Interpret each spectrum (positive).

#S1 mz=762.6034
above 30% of base peak: [184.0749 [C5H15NO4P+] 760.5870 762.6016 [precursor]]
5-30%: [185.0771]
below 5%: [125.0007]
Call: phosphatidylcholine; PC 34:0; C42H84NO8P; [M+H]+. Only the total of carbons and double bonds is known. It comes off at 9.6 min.

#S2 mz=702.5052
above 30% of base peak: [184.0748 [C5H15NO4P+] 702.5084 [precursor]]
5-30%: [185.0765 698.9549]
below 5%: [125.0004 699.4526 699.9532]
Call: Level 3: PC 30:2 | C38H72NO8P | [M+H]+. Sum composition; the individual chains are not resolved. It comes off at 9.7 min.

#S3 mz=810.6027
above 30% of base peak: [184.0749 [C5H15NO4P+] 810.5969 [precursor]]
5-30%: [86.0952 205.1968 [C15H25+] 361.2796 606.5524 627.5316 628.5392 629.5538 [C41H73O4+] 630.5513 [C40H72NO4+] 650.5327 [C39H73NO4P+] 749.5073 751.5216 806.6142 808.5814]
below 5%: [95.0934 155.0112 [C3H8O5P+] 416.3179 [C26H42NO3+]]
Call: phosphatidylcholine; PC 38:4; C46H84NO8P; [M+H]+. Only the total of carbons and double bonds is known. It comes off at 9.7 min.

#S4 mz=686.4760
above 30% of base peak: [184.0746 [C5H15NO4P+] 545.4580 [C35H61O4+] 546.4614 686.4717]
5-30%: [125.0048 188.1394 215.1780 233.1872 359.2008 430.2547 445.8170 543.4474 [C35H59O4+] 545.3308 [C28H50O8P+] 548.4802 643.9111 683.4460 683.9185 684.4644]
Call: Composition C37H69NO8P+; not identified further. Class: Glycerophospholipids. (p = 0.99). It comes off at 9.8 min.

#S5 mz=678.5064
above 30% of base peak: [184.0749 [C5H15NO4P+]]
5-30%: [125.0016 [C2H6O4P+] 678.5117 [precursor]]
below 5%: [184.0399 185.0792]
Call: phosphatidylcholine; PC 28:0; C36H72NO8P; [M+H]+. It comes off at 10.0 min.

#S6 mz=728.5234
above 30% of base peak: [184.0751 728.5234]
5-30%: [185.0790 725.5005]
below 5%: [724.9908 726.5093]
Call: PC 32:3, C40H74NO8P, [M+H]+; phosphatidylcholine by its class-specific fragments. It comes off at 10.0 min.

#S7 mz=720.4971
above 30% of base peak: [184.0757]
5-30%: [87.0444 [C4H7O2+] 336.2308 [C16H35NO4P+] 385.2788 386.2860 579.4775 718.5655 720.5049 [precursor]]
below 5%: [81.0708 104.1081 [C5H14NO+] 121.1049 133.1023 158.1029 185.0755 200.1272 251.2374 [C17H31O+] 262.2526 508.2828 [C27H43NO6P+]]
Call: Composition C41H71NO7P+; not identified further. Class: Glycerophospholipids. (p = 0.95). It comes off at 10.0 min.

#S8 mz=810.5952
above 30% of base peak: [184.0742]
5-30%: [125.0003 146.9830 [C2H5NaO4P+] 185.0751 186.0761 605.5565 627.5353 628.5361 678.5061 751.5247 [C41H77NaO8P+ (C3H9N lost)] 808.5815 810.5987 [precursor]]
below 5%: [121.1009 [C9H13+] 203.1845 341.3162 622.4962 752.5131 806.5490]
Call: Composition C44H86NNaO8P+; not identified further. (p = 0.95). It comes off at 10.1 min.

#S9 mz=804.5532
above 30% of base peak: [184.0749 [C5H15NO4P+] 804.5591 [precursor]]
5-30%: [125.0026 185.0764]
below 5%: [305.9854 621.5029 801.4237 801.5372]
Call: Level 3: PC 38:7 | C46H78NO8P | [M+H]+. Only the total of carbons and double bonds is known. It comes off at 10.2 min.

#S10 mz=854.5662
above 30% of base peak: [184.0748 [C5H15NO4P+]]
5-30%: [125.0005 [C2H6O4P+] 185.0801 854.5704 [precursor]]
below 5%: [671.5084 672.5027]
Call: [M+H]+ of PC 42:10, C50H80NO8P. (p = 0.95). It comes off at 10.2 min.

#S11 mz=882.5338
above 30% of base peak: [184.0744 627.5352 [C41H71O4+] 697.5168 698.5273]
5-30%: [104.1090 119.0891 132.0935 143.0818 145.1054 147.1194 283.0202 305.9845 341.3100 385.2666 697.4537 [C45H61O6+] 699.5185 880.5695 882.5239 [precursor]]
Call: Fragments are those of a phosphatidylserine. Mass fits PS 44:11, C50H76NO10P, as [M+H]+. It comes off at 10.4 min.

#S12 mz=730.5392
above 30% of base peak: [184.0749 [C5H15NO4P+] 730.5397 [precursor]]
5-30%: [185.0780 727.5136]
below 5%: [125.0007 [C2H6O4P+] 146.9837 728.5160]
Call: Ion C40H77NO8P+, likely [M+H]+ of C40H76NO8P; structure open. Class: Glycerophospholipids. (p = 0.95). It comes off at 10.6 min.

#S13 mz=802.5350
above 30% of base peak: [184.0751 802.5382 [precursor]]
5-30%: [86.0958 [C5H12N+] 125.0020 146.9857 [C4H4O4P+] 184.0436 284.0010 597.4910 619.4708 620.4696 743.4681 [C41H69NaO8P+ (C3H9N lost)] 744.4827 799.5585]
below 5%: [185.0799 621.4751 798.5746 798.6084 800.5613]
Call: Composition C44H78NNaO8P+; not identified further. Class: Glycerophospholipids. (p = 0.94). It comes off at 10.6 min.

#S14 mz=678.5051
above 30% of base peak: [184.0751 [C5H15NO4P+] 678.5087 [precursor]]
5-30%: [125.0006 [C2H6O4P+] 675.4239 676.4232]
below 5%: [151.0517 175.1343 183.9457 185.0793 186.0779 206.1903 419.1914 599.5416 675.3541 675.9763 676.3110]
Call: Fragments are those of a phosphatidylcholine. Mass fits PC 28:0, C36H72NO8P, as [M+H]+. It comes off at 10.7 min.

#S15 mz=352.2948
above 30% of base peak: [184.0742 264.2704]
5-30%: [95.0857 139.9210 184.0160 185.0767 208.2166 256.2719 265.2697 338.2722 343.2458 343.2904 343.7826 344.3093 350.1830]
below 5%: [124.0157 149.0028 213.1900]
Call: Unassigned. It comes off at 10.8 min.

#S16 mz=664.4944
above 30% of base peak: [523.4731 [C33H63O4+] 524.4791 664.4937 [precursor]]
5-30%: [211.2057 [C14H27O+] 285.2508 523.3962]
below 5%: [87.0423 135.9716 178.0084 205.0332 239.2172 313.2841 459.3040 471.3695 525.4649 525.5143 621.2912 661.4475]
Call: [M+H]+ of PE 30:0, C35H70NO8P (rule-based lipid annotation). It comes off at 11.0 min.

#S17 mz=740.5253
above 30% of base peak: [599.5046 [C39H67O4+] 600.5066 740.5225 [precursor]]
5-30%: [95.0854 [C7H11+] 119.0849 [C9H11+] 184.0749 [C5H15NO4P+] 313.2735 [C19H37O3+] 314.2768 601.5122 737.5137 738.5071]
below 5%: [185.0790 186.0761 [C8H12NO4+] 207.1399 [C13H19O2+] 330.2870 602.5049 726.5096 [C40H73NO8P+ (CH2 lost)] 736.4905]
Call: Composition C41H75NO8P+; not identified further. Class: Glycerophospholipids. (p = 1.00). It comes off at 11.0 min.

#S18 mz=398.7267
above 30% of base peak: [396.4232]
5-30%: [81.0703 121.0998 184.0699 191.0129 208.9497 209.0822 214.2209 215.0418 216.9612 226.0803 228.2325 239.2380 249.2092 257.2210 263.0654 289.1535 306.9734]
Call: Unknown. It comes off at 11.2 min.

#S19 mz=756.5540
above 30% of base peak: [184.0747 [C5H15NO4P+]]
5-30%: [753.5294 756.5534 [precursor]]
below 5%: [125.0010 146.9836 185.0774 570.4552 752.5209 754.0175 754.5239]
Call: Ion C42H79NO8P+, likely [M+H]+ of C42H78NO8P; structure open. Class: Glycerophospholipids. (p = 0.96). It comes off at 11.2 min.

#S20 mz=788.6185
above 30% of base peak: [184.0750 [C5H15NO4P+]]
5-30%: [185.0786 647.5021 [C36H72O7P+] 788.6170 [precursor]]
below 5%: [120.9675 125.0015 [C2H6O4P+] 164.0105 605.5554 625.5173 648.5084 649.5178 745.4810 785.5189 786.0212 786.5154 786.6027]
Call: Fragments are those of a phosphatidylcholine. Mass fits PC 36:1, C44H86NO8P, as [M+H]+. Sum composition; the individual chains are not resolved. It comes off at 11.2 min.

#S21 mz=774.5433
above 30% of base peak: [184.0769 [C12H10NO+] 385.2742 390.2806 770.5077 771.5131 774.5446 [precursor]]
5-30%: [120.9674 164.0088 195.0022 386.2821 [C21H41NO3P+] 508.2827 [C27H43NO6P+] 629.4955 630.4935 633.5267 [C43H69O3+] 727.4692 728.4712 729.4857 [C43H70O7P+ (C2H7N lost)] 772.5183]
Call: Composition C45H77NO7P+; not identified further. (p = 0.97). It comes off at 11.3 min.

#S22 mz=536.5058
above 30% of base peak: [262.2550 [C18H32N+] 518.4933 [C34H64NO2+ (H2O lost)]]
5-30%: [250.2536 [C17H32N+] 251.2554 263.2596 264.2707 [C18H34N+] 280.2659 [C18H34NO+] 282.2823 [C18H36NO+] 500.4857 [C34H62NO+ (2 H2O lost)] 519.4884]
below 5%: [94.9796 110.1058 136.1127 273.8055 281.2731 299.3031 488.2947 520.5190]
Call: Ion C34H66NO3+, likely [M+H]+ of C34H65NO3; structure open. Class: Sphingolipids. (p = 0.94). It comes off at 11.3 min.

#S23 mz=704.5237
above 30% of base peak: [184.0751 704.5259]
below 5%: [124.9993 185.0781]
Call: Ion C38H75NO8P+, likely [M+H]+ of C38H74NO8P; structure open. Class: Glycerophospholipids. (p = 1.00). It comes off at 11.4 min.

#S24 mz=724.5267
above 30% of base peak: [184.0735 [C5H15NO4P+] 361.2744 [C23H37O3+] 364.2610 [C18H39NO4P+] 724.5284 [precursor]]
5-30%: [264.2704 [C18H34N+] 274.0912 279.2750 292.1044 362.2788 363.2847 365.2655 484.2866 [C25H43NO6P+] 583.5129 [C39H67O3+] 584.5020]
below 5%: [119.0838 125.0001 [C2H6O4P+] 133.0906 485.2894]
Call: Composition C41H75NO7P+; not identified further. Class: Glycerophospholipids. (p = 0.99). It comes off at 11.6 min.

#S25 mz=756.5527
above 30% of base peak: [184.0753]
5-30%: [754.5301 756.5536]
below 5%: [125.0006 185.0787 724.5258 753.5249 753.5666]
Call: Fragments are those of a phosphatidylcholine. Mass fits PC 34:3, C42H78NO8P, as [M+H]+. It comes off at 11.7 min.

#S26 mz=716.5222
above 30% of base peak: [184.0727 575.5035 [C37H67O4+] 576.5087 716.5228 [precursor]]
5-30%: [164.0109 [C4H7NO4P+] 313.2727 577.5090 713.5016 714.5100]
below 5%: [123.1204 185.0821 200.1138 282.2841 340.9229 559.3380 [C29H52O8P+] 575.4265 576.2285 681.4992]
Call: Composition C39H75NO8P+; not identified further. (p = 1.00). It comes off at 11.8 min.

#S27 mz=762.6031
above 30% of base peak: [184.0746 [C5H15NO4P+] 625.5202]
5-30%: [125.0000 [C2H6O4P+] 185.0793 626.5236 760.5919 762.5955 [precursor]]
below 5%: [95.0873 133.1017 164.0062 239.2375 313.2739 [C19H37O3+] 356.2984 387.2881 577.5200 624.4993 627.5328 759.5583]
Call: Lipid: PC 34:0 (C42H84NO8P, [M+H]+). It comes off at 11.8 min.

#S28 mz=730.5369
above 30% of base peak: [184.0752 730.5411 [precursor]]
5-30%: [185.0765 362.2797 568.5678 [C36H74NO3+] 727.4800]
below 5%: [86.0965 125.0008 [C2H6O4P+] 361.2811 363.2799 550.5549 585.5173 727.5440 727.9807 728.4773]
Call: [M+H]+ of PC 32:2, C40H76NO8P (rule-based lipid annotation). Sum composition; the individual chains are not resolved. It comes off at 11.8 min.

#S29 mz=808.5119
above 30% of base peak: [184.0744 [C5H15NO4P+] 623.5012 624.5063 806.5712]
5-30%: [95.0850 [C7H11+] 161.1331 [C12H17+] 167.9852 185.0826 [C9H13O4+] 313.2733 [C19H37O3+] 623.4194 625.5285 627.5283 804.6358 805.5352 808.5206 [precursor]]
below 5%: [146.9796 262.2254 385.2776 [C25H37O3+]]
Call: Ion C44H75NO10P+, likely [M+H]+ of C44H74NO10P; structure open. (p = 0.94). It comes off at 11.8 min.

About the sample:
Sample origin: Mus musculus
MS platform: Bruker impact HD (Q-TOF)
Material: fetal brain
Time: embryonic day 17.5
Study: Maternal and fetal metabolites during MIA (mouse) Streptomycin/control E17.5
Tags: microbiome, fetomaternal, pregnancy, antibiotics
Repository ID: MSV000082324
